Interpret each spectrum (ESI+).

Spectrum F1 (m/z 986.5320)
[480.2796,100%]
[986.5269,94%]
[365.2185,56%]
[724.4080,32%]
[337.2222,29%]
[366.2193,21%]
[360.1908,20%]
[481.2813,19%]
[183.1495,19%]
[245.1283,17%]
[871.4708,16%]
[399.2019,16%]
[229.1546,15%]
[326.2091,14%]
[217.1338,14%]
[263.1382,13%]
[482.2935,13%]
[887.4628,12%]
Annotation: Likely formula C51H71N9O11 ([M+H]+, ion C51H72N9O11+). Estimated probability 0.92. RT 255 s.
Peak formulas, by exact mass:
- 183.1495 C10H19N2O+
- 217.1338 C13H17N2O+
- 986.5269 precursor
Chance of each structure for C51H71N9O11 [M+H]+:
- CCC(C)C(NC(=O)C1CCCN1C(=O)CNC(=O)C1CCCN1C(=O)C(Cc1ccccc1)NC(=O)C1CCCN1C(=O)C(Cc1ccc(O)cc1)NC(=O)C(N)C(C)C)C(=O)N1CCCC1C(=O)O, p=52%
- CC(C)CC(NC(=O)C1CCCN1C(=O)CNC(=O)C1CCCN1C(=O)C(Cc1ccccc1)NC(=O)C1CCCN1C(=O)C(Cc1ccc(O)cc1)NC(=O)C(N)C(C)C)C(=O)N1CCCC1C(=O)O (in silico), p=3%
- something else, p=45%

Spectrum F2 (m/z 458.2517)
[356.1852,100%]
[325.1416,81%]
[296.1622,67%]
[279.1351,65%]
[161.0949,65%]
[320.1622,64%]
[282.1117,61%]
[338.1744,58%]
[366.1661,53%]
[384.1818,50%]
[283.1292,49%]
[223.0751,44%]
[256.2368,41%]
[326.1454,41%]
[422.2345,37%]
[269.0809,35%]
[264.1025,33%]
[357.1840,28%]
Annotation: Likely formula C26H35NO6 ([M+H]+, ion C26H36NO6+). Estimated probability 0.91. RT 282 s.
Peak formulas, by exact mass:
- 161.0949 C11H13O+
- 223.0751 C15H11O2+
- 269.0809 C16H13O4+ (C10H23NO2 lost)
- 279.1351 C19H19O2+ (C7H17NO4 lost)
- 282.1117 C17H16NO3+ (C9H20O3 lost)
- 325.1416 C20H21O4+ (C6H15NO2 lost)
- 338.1744 C21H24NO3+ (C5H12O3 lost)
- 356.1852 C21H26NO4+ (C5H10O2 lost)
- 357.1840 C25H25O2+ (CH11NO4 lost)
- 384.1818 C22H26NO5+ (C4H10O lost)
- 422.2345 C26H32NO4+ (2 H2O lost)

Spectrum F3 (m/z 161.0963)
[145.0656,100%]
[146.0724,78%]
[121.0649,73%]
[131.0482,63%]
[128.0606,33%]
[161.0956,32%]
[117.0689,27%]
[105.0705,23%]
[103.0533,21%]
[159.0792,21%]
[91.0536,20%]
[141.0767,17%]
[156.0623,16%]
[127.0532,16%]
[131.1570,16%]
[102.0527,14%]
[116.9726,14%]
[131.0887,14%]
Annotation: The ion is C11H13O+. Estimated probability 1.00. RT 331 s.
Peak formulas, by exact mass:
- 91.0536 C7H7+ (C4H6O lost)
- 103.0533 C8H7+ (C3H6O lost)
- 105.0705 C8H9+ (C3H4O lost)
- 117.0689 C9H9+ (C2H4O lost)
- 121.0649 C8H9O+ (C3H4 lost)
- 127.0532 C10H7+ (CH6O lost)
- 131.0482 C9H7O+ (C2H6 lost)
- 145.0656 C10H9O+ (CH4 lost)
- 161.0956 precursor

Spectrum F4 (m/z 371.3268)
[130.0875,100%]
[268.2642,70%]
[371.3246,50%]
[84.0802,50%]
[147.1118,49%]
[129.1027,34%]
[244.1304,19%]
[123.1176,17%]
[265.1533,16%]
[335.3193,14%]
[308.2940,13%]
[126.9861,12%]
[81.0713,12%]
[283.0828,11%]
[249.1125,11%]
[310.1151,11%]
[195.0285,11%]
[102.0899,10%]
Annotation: The ion is C21H43N2O3+. Estimated probability 0.95. RT 354 s.
Peak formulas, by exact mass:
- 81.0713 C6H9+
- 84.0802 C5H10N+
- 102.0899 C5H12NO+
- 123.1176 C9H15+
- 129.1027 C6H13N2O+
- 130.0875 C6H12NO2+
- 147.1118 C6H15N2O2+
- 268.2642 C17H34NO+ (C4H9NO2 lost)
- 308.2940 C20H38NO+ (CH5NO2 lost)

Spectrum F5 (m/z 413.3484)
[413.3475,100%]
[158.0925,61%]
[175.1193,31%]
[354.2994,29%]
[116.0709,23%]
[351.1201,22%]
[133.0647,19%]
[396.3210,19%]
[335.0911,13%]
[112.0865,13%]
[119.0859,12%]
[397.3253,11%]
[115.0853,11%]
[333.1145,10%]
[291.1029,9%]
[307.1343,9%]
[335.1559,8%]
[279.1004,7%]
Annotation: Formula C22H44N4O3, ion [M+H]+. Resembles C16:0 N-Acyl Arginine (CCCCCCCCCCCCCCCC(=O)NC(CCCN=C(N)N)C(=O)O) but not peak for peak; possibly an isomer. Chain isomers are possible. RT 379 s.
Peak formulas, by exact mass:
- 112.0865 C5H10N3+
- 115.0853 C5H11N2O+
- 116.0709 C5H10NO2+
- 158.0925 C6H12N3O2+
- 175.1193 C6H15N4O2+
- 354.2994 C21H40NO3+ (CH5N3 lost)
- 396.3210 C22H42N3O3+ (NH3 lost)
- 413.3475 precursor

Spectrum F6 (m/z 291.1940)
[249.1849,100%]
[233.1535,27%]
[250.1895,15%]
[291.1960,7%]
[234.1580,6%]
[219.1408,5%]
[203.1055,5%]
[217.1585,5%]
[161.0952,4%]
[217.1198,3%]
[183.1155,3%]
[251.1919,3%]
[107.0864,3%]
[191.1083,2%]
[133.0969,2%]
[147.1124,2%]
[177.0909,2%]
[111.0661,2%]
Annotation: The ion is C18H27O3+. Estimated probability 1.00. RT 388 s.
Peak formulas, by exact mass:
- 161.0952 C11H13O+ (C7H14O2 lost)
- 203.1055 C13H15O2+ (C5H12O lost)
- 217.1585 C15H21O+ (C3H6O2 lost)
- 233.1535 C15H21O2+ (C3H6O lost)
- 249.1849 C16H25O2+ (C2H2O lost)
- 291.1960 precursor
Chance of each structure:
- COC(=O)CC(O)c1cc(C(C)(C)C)c(O)c(C(C)(C)C)c1 as [M+H-H2O]+, p=8%
- 1-(3,5-ditert-butyl-4-hydroxyphenyl)butane-1,3-dione, CC(=O)CC(=O)c1cc(C(C)(C)C)c(O)c(C(C)(C)C)c1 as [M+H]+, p=5%
- something else, p=87%

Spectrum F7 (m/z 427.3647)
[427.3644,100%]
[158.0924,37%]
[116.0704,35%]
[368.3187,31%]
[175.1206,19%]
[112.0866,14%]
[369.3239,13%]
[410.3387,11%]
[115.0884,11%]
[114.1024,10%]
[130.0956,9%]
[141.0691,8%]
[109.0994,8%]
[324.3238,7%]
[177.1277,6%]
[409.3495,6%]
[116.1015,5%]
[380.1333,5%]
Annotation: Level 3: C23H46N4O3 | [M+H]+ | CCCCCCCCCCCCCCCCC(=O)NC(CCCN=C(N)N)C(=O)O or isomer The spectrum does not place double bonds or branches. RT 391 s.
Peak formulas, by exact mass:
- 109.0994 C8H13+
- 112.0866 C5H10N3+
- 114.1024 C5H12N3+
- 115.0884 C5H11N2O+
- 116.0704 C5H10NO2+
- 141.0691 C11H9+
- 158.0924 C6H12N3O2+
- 324.3238 C21H42NO+ (C2H5N3O2 lost)
- 368.3187 C22H42NO3+ (CH5N3 lost)
- 409.3495 C23H45N4O2+ (H2O lost)
- 410.3387 C23H44N3O3+ (NH3 lost)
- 427.3644 precursor

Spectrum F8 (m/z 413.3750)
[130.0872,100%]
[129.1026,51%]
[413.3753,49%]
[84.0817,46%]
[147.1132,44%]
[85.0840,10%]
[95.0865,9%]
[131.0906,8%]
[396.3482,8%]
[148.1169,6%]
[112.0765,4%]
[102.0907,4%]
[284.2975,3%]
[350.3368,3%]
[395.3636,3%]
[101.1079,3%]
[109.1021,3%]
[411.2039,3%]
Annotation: C24H48N2O3, [M+H]+: Lys-C18:0 or an isomer (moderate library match). CCCCCCCCCCCCCCCCCC(=O)NC(CCCCN)C(=O)O Chain isomers are possible. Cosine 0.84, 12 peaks. RT 410 s.
Peak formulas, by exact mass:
- 84.0817 C5H10N+
- 95.0865 C7H11+
- 101.1079 C5H13N2+
- 102.0907 C5H12NO+
- 109.1021 C8H13+
- 112.0765 C6H10NO+
- 129.1026 C6H13N2O+
- 130.0872 C6H12NO2+
- 147.1132 C6H15N2O2+
- 413.3753 precursor

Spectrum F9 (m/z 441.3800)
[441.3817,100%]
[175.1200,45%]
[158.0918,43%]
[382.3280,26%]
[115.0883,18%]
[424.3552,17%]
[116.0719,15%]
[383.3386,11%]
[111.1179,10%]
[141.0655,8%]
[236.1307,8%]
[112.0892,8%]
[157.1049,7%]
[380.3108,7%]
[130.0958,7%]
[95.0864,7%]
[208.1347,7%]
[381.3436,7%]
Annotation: Level 3: C24H48N4O3 | [M+H]+ | C(CCCC)CCCCCCCCCCCCC(=O)NC(CCCN=C(N)N)C(=O)O or isomer Chain isomers are possible. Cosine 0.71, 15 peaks. RT 413 s.
Peak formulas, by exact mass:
- 95.0864 C7H11+
- 115.0883 C5H11N2O+
- 116.0719 C5H10NO2+
- 130.0958 C5H12N3O+
- 141.0655 C6H9N2O2+
- 158.0918 C6H12N3O2+
- 175.1200 C6H15N4O2+
- 381.3436 C23H45N2O2+ (CH4N2O lost)
- 382.3280 C23H44NO3+ (CH5N3 lost)
- 383.3386 C21H43N4O2+ (C3H6O lost)
- 424.3552 C24H46N3O3+ (NH3 lost)
- 441.3817 precursor

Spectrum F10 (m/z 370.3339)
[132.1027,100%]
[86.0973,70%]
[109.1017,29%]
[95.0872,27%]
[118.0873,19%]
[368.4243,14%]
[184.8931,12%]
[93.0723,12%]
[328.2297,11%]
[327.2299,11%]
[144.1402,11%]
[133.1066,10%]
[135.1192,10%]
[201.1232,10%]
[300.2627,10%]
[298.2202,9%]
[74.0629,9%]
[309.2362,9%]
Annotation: The ion is C22H44NO3+. Estimated probability 0.92. RT 514 s.
Peak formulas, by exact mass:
- 86.0973 C5H12N+
- 95.0872 C7H11+
- 109.1017 C8H13+
- 118.0873 C5H12NO2+
- 132.1027 C6H14NO2+
- 144.1402 C8H18NO+

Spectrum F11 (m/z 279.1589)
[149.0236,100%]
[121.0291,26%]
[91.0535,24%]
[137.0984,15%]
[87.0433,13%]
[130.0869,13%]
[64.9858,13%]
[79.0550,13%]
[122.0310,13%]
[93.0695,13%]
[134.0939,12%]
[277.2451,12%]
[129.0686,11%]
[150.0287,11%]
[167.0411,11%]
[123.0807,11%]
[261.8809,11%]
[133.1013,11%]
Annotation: The ion is C16H23O4+. Likely class: Benzene and substituted derivatives. Estimated probability 0.98. RT 571 s.
Peak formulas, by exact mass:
- 64.9858 HO4+
- 79.0550 C6H7+
- 87.0433 C4H7O2+ (C12H16O2 lost)
- 91.0535 C7H7+ (C9H16O4 lost)
- 93.0695 C7H9+ (C9H14O4 lost)
- 121.0291 C7H5O2+ (C9H18O2 lost)
- 123.0807 C8H11O+ (C8H12O3 lost)
- 129.0686 C10H9+ (C6H14O4 lost)
- 133.1013 C10H13+ (C6H10O4 lost)
- 149.0236 C8H5O3+ (C8H18O lost)
Chance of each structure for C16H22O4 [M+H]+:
- Dibutyl phthalate, CCCCOC(=O)c1ccccc1C(=O)OCCCC, p=11%
- Octyl hydrogen phthalate, CCCCCCCCOC(=O)c1ccccc1C(=O)O, p=4%
- Butyl isobutyl phthalate, CCCCOC(=O)c1ccccc1C(=O)OCC(C)C, p=4%
- something else, p=81%

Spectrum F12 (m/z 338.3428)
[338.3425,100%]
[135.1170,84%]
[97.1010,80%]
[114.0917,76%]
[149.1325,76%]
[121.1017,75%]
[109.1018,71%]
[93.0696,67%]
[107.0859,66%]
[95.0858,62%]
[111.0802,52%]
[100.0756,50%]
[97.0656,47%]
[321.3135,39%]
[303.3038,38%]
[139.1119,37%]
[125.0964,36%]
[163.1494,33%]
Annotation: The ion is C22H44NO+. Likely class: Fatty Acyls. Estimated probability 1.00. RT 573 s.
Peak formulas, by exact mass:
- 93.0696 C7H9+
- 95.0858 C7H11+
- 97.0656 C6H9O+
- 97.1010 C7H13+
- 100.0756 C5H10NO+
- 107.0859 C8H11+
- 109.1018 C8H13+
- 111.0802 C7H11O+
- 114.0917 C6H12NO+
- 121.1017 C9H13+
- 125.0964 C8H13O+
- 135.1170 C10H15+
- 139.1119 C9H15O+ (C13H29N lost)
- 149.1325 C11H17+ (C11H27NO lost)
- 163.1494 C12H19+ (C10H25NO lost)
- 303.3038 C22H39+ (H2O + NH3 lost)
- 321.3135 C22H41O+ (NH3 lost)
- 338.3425 precursor

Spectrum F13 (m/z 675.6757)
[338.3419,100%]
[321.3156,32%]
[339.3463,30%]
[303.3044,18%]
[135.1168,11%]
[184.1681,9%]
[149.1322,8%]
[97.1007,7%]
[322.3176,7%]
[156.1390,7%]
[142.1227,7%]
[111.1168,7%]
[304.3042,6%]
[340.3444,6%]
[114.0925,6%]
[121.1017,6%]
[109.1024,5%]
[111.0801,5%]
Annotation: The ion is C44H87N2O2+. Likely class: Fatty Acyls. Estimated probability 0.99. RT 576 s.
Peak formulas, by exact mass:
- 97.1007 C7H13+
- 109.1024 C8H13+
- 111.0801 C7H11O+
- 111.1168 C8H15+
- 114.0925 C6H12NO+
- 121.1017 C9H13+
- 135.1168 C10H15+
- 142.1227 C8H16NO+
- 149.1322 C11H17+
- 156.1390 C9H18NO+
- 184.1681 C11H22NO+
- 321.3156 C22H41O+
- 338.3419 C22H44NO+

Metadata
Source given for the study: environmental samples
Acquired on: maXis
Preparation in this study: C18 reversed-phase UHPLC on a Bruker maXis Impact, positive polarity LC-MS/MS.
Setting: cave
Material: bacterial isolate
Title: Cave Bacteria Metabolic Profiling
